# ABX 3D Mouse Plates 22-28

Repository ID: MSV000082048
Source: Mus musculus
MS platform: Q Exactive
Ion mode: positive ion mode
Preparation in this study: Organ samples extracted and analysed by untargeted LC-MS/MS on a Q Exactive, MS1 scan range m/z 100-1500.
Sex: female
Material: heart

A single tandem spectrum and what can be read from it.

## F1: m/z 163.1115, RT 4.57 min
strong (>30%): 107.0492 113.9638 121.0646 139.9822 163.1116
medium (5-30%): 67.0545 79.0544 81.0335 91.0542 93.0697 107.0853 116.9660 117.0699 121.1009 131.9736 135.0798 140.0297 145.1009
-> The ion is C11H15O+. (p = 1.00).
Assigned peaks: 67.0545: C5H7+ loss of C6H8O; 79.0544: C6H7+ loss of C5H8O; 81.0335: C5H5O+ loss of C6H10; 91.0542: C7H7+ loss of C4H8O; 93.0697: C7H9+ loss of C4H6O; 107.0492: C7H7O+ loss of C4H8; 107.0853: C8H11+ loss of C3H4O; 117.0699: C9H9+ loss of C2H6O; 121.0646: C8H9O+ loss of C3H6; 121.1009: C9H13+ loss of C2H2O; 135.0798: C9H11O+ loss of C2H4; 145.1009: C11H13+ loss of H2O; 163.1116: C11H15O+ precursor
